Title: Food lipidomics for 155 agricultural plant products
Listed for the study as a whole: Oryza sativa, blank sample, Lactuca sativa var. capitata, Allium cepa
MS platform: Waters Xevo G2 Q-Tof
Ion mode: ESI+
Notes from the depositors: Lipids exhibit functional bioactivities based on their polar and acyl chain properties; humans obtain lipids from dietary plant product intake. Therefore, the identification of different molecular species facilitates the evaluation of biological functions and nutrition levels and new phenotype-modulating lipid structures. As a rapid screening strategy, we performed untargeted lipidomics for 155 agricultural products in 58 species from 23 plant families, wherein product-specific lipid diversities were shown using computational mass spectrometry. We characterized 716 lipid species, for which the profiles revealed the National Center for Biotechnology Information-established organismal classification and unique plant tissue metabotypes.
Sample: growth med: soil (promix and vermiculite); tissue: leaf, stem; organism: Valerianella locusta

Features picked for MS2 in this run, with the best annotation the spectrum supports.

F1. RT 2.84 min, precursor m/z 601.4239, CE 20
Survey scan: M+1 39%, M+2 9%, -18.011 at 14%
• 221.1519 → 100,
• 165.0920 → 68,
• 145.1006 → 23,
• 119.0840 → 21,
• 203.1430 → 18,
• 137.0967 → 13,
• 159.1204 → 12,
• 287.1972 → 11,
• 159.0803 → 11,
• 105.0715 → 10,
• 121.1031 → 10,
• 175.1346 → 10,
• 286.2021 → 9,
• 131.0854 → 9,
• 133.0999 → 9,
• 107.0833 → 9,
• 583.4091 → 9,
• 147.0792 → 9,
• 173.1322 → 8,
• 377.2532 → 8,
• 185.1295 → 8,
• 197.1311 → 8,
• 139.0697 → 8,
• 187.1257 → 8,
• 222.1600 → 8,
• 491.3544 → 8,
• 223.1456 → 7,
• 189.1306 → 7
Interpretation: The ion is C40H57O4+. Class: Prenol lipids.
Peak formulas, by exact mass: 131.0854 C10H11+ | 137.0967 C9H13O+ | 145.1006 C11H13+ | 159.0803 C11H11O+ | 165.0920 C10H13O2+ | 173.1322 C13H17+ | 197.1311 C15H17+ | 203.1430 C14H19O+ | 221.1519 C14H21O2+ | 491.3544 C33H47O3+

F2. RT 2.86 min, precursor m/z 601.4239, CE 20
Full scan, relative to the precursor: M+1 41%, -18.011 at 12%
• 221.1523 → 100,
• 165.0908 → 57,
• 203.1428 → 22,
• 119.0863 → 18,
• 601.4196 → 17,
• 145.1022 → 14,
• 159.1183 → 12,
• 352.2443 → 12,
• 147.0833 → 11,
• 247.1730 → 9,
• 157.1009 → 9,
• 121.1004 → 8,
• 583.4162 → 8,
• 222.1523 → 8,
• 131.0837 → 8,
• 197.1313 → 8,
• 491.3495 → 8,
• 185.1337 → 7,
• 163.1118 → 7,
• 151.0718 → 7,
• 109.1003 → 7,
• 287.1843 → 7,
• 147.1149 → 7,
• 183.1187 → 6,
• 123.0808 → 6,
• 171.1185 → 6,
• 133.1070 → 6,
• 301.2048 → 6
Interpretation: The ion is C40H57O4+.
Peak formulas, by exact mass: 109.1003 C8H13+ | 119.0863 C9H11+ | 123.0808 C8H11O+ | 145.1022 C11H13+ | 157.1009 C12H13+ | 163.1118 C11H15O+ | 165.0908 C10H13O2+ | 185.1337 C14H17+ | 197.1313 C15H17+ | 203.1428 C14H19O+ | 221.1523 C14H21O2+ | 491.3495 C33H47O3+ | 583.4162 C40H55O3+ (H2O lost) | 601.4196 C40H57O4+ (precursor)

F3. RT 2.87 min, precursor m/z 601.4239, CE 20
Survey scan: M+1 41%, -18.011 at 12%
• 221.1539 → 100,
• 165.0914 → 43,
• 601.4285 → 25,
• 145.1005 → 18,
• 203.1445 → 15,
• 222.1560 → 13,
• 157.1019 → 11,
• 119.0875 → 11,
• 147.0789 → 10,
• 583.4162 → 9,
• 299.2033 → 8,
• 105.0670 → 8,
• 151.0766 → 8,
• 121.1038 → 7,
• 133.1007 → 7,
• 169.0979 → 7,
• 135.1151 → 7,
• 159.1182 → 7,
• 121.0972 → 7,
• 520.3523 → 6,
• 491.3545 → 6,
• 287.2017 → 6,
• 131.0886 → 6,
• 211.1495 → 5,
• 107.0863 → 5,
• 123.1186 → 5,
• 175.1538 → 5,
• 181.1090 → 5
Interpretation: The ion is C40H57O4+.
Peak formulas, by exact mass: 107.0863 C8H11+ | 133.1007 C10H13+ | 145.1005 C11H13+ | 151.0766 C9H11O2+ | 157.1019 C12H13+ | 165.0914 C10H13O2+ | 203.1445 C14H19O+ | 211.1495 C16H19+ | 221.1539 C14H21O2+ | 287.2017 C19H27O2+ | 491.3545 C33H47O3+ | 583.4162 C40H55O3+ (H2O lost) | 601.4285 C40H57O4+ (precursor)

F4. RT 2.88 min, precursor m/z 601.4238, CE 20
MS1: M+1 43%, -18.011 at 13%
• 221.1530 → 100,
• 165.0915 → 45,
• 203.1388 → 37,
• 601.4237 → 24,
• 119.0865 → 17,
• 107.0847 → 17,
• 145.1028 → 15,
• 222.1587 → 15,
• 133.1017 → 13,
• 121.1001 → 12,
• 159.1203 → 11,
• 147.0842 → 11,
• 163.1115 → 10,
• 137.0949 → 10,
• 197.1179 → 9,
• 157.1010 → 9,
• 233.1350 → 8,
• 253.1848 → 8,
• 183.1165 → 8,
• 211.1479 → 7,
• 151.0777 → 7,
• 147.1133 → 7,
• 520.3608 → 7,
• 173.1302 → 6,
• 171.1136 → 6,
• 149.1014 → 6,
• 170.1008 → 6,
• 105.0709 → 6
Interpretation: The ion is C40H57O4+.
Peak formulas, by exact mass: 105.0709 C8H9+ | 107.0847 C8H11+ | 119.0865 C9H11+ | 133.1017 C10H13+ | 137.0949 C9H13O+ | 157.1010 C12H13+ | 163.1115 C11H15O+ | 165.0915 C10H13O2+ | 183.1165 C14H15+ | 197.1179 C11H17O3+ | 211.1479 C16H19+ | 221.1530 C14H21O2+ | 601.4237 C40H57O4+ (precursor)

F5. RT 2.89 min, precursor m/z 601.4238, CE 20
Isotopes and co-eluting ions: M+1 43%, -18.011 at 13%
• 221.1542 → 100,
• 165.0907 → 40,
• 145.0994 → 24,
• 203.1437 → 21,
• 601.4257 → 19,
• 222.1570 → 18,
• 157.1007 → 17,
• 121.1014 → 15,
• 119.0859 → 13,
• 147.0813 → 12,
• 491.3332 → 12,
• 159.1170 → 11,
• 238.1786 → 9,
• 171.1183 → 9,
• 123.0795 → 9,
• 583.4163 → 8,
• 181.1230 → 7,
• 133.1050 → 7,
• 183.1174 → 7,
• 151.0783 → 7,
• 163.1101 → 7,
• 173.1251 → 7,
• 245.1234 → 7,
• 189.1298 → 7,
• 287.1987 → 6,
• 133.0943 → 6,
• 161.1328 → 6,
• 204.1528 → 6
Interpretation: The ion is C40H57O4+. Class: Prenol lipids.
Peak formulas, by exact mass: 119.0859 C9H11+ | 123.0795 C8H11O+ | 147.0813 C10H11O+ | 157.1007 C12H13+ | 159.1170 C12H15+ | 161.1328 C12H17+ | 165.0907 C10H13O2+ | 181.1230 C11H17O2+ | 183.1174 C14H15+ | 203.1437 C14H19O+ | 221.1542 C14H21O2+ | 287.1987 C19H27O2+ | 583.4163 C40H55O3+ (H2O lost) | 601.4257 C40H57O4+ (precursor)

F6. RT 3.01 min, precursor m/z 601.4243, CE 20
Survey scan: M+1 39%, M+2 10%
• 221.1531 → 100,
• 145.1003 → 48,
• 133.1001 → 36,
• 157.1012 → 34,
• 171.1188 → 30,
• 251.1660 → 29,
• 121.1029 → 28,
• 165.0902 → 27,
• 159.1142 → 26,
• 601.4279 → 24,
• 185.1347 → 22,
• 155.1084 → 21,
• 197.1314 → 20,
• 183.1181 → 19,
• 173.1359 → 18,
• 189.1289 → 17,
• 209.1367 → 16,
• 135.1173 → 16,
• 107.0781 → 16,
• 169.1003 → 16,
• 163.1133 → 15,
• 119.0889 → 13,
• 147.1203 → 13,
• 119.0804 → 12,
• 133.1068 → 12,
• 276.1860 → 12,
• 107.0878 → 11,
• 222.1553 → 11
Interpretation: The ion is C40H57O4+. Class: Prenol lipids.
Peak formulas, by exact mass: 133.1001 C10H13+ | 135.1173 C10H15+ | 145.1003 C11H13+ | 157.1012 C12H13+ | 165.0902 C10H13O2+ | 169.1003 C13H13+ | 183.1181 C14H15+ | 189.1289 C13H17O+ | 197.1314 C15H17+ | 221.1531 C14H21O2+ | 251.1660 C15H23O3+ | 276.1860 C21H24+• | 601.4279 C40H57O4+ (precursor)

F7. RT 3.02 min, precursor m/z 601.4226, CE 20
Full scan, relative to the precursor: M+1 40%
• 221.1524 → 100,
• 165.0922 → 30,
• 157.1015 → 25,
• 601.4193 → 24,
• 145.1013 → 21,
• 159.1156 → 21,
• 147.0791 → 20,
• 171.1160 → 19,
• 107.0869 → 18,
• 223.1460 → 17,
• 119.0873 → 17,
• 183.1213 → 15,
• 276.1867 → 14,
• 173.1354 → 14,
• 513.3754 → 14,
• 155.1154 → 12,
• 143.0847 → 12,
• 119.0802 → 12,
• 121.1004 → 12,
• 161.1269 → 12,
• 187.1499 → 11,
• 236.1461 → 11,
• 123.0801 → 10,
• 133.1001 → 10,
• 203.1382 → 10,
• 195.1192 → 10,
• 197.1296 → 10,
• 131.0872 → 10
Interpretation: The ion is C40H57O4+.
Peak formulas, by exact mass: 123.0801 C8H11O+ | 133.1001 C10H13+ | 143.0847 C11H11+ | 145.1013 C11H13+ | 157.1015 C12H13+ | 159.1156 C12H15+ | 165.0922 C10H13O2+ | 171.1160 C13H15+ | 221.1524 C14H21O2+ | 276.1867 C21H24+• | 513.3754 C36H49O2+ (C4H8O2 lost) | 601.4193 C40H57O4+ (precursor)

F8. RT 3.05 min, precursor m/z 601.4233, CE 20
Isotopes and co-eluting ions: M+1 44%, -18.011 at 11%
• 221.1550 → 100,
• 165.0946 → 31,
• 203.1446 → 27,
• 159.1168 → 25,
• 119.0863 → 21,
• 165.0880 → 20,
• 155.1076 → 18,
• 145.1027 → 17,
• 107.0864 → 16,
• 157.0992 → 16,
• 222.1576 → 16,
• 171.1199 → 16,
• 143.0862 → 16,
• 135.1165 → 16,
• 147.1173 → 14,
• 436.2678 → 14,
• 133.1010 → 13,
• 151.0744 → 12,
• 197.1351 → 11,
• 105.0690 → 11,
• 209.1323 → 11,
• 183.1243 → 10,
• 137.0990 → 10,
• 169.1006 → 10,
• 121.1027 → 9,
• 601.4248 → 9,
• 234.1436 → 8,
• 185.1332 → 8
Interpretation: The ion is C40H57O4+. Class: Prenol lipids.
Peak formulas, by exact mass: 105.0690 C8H9+ | 107.0864 C8H11+ | 119.0863 C9H11+ | 133.1010 C10H13+ | 135.1165 C10H15+ | 143.0862 C11H11+ | 147.1173 C11H15+ | 151.0744 C9H11O2+ | 155.1076 C9H15O2+ | 159.1168 C12H15+ | 169.1006 C13H13+ | 185.1332 C14H17+ | 203.1446 C14H19O+ | 209.1323 C16H17+ | 221.1550 C14H21O2+ | 601.4248 C40H57O4+ (precursor)

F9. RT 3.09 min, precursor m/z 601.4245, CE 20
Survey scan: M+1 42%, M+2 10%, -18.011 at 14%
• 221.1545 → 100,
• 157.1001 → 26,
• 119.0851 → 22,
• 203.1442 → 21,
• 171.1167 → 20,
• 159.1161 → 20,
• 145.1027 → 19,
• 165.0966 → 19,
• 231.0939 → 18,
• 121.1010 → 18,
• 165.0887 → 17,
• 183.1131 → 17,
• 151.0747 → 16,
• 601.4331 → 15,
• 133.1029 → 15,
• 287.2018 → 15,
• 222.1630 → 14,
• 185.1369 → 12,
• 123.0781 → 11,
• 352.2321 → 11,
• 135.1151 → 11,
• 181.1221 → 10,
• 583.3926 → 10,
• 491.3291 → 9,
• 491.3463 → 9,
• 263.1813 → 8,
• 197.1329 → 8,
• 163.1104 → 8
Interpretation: The ion is C40H57O4+. Class: Prenol lipids.
Peak formulas, by exact mass: 119.0851 C9H11+ | 151.0747 C9H11O2+ | 157.1001 C12H13+ | 159.1161 C12H15+ | 171.1167 C13H15+ | 181.1221 C11H17O2+ | 197.1329 C15H17+ | 203.1442 C14H19O+ | 221.1545 C14H21O2+ | 222.1630 C14H22O2+• | 263.1813 C20H23+ | 287.2018 C19H27O2+

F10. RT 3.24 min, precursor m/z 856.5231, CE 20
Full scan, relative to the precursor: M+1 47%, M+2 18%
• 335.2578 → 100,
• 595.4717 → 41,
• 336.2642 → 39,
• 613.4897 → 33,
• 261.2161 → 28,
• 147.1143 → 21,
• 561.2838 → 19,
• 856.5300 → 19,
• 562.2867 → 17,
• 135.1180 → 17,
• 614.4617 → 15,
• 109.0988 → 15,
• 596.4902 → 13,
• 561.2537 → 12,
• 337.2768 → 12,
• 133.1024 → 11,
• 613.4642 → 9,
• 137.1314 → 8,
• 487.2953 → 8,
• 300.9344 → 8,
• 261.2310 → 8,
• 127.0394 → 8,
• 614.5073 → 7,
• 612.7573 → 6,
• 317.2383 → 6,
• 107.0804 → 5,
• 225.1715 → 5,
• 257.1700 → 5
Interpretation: Formula only (level 4): ion C45H78NO12S+; adduct uncertain.
Peak formulas, by exact mass: 127.0394 C6H7O3+ | 133.1024 C10H13+ | 135.1180 C10H15+ | 137.1314 C10H17+ | 335.2578 C21H35O3+ | 337.2768 C24H35N+• | 487.2953 C22H47O9S+ | 856.5300 C45H78NO12S+ (precursor)

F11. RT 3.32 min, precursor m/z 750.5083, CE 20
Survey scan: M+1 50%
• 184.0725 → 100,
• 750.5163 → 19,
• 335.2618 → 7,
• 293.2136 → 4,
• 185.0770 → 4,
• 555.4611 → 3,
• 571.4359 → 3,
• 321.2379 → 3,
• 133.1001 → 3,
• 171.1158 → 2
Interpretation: phosphatidylcholine; PC 34:6; C42H72NO8P; [M+H]+. Only the total of carbons and double bonds is known.
Peak formulas, by exact mass: 184.0725 C5H15NO4P+

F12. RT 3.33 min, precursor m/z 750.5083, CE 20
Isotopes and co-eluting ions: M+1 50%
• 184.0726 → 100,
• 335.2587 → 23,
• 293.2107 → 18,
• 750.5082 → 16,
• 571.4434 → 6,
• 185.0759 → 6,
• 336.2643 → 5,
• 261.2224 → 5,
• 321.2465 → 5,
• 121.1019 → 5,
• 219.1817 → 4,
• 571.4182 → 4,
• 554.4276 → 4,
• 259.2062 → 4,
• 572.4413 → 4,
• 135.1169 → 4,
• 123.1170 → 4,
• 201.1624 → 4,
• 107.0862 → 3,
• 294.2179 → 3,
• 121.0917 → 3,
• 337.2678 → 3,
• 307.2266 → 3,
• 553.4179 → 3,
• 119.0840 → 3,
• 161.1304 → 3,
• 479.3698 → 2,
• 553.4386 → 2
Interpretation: Fragments are those of a phosphatidylcholine. Mass fits PC 34:6, C42H72NO8P, as [M+H]+.
Peak formulas, by exact mass: 184.0726 C5H15NO4P+ | 261.2224 C18H29O+ | 293.2107 C18H29O3+ | 335.2587 C21H35O3+ | 750.5082 C42H73NO8P+ (precursor)
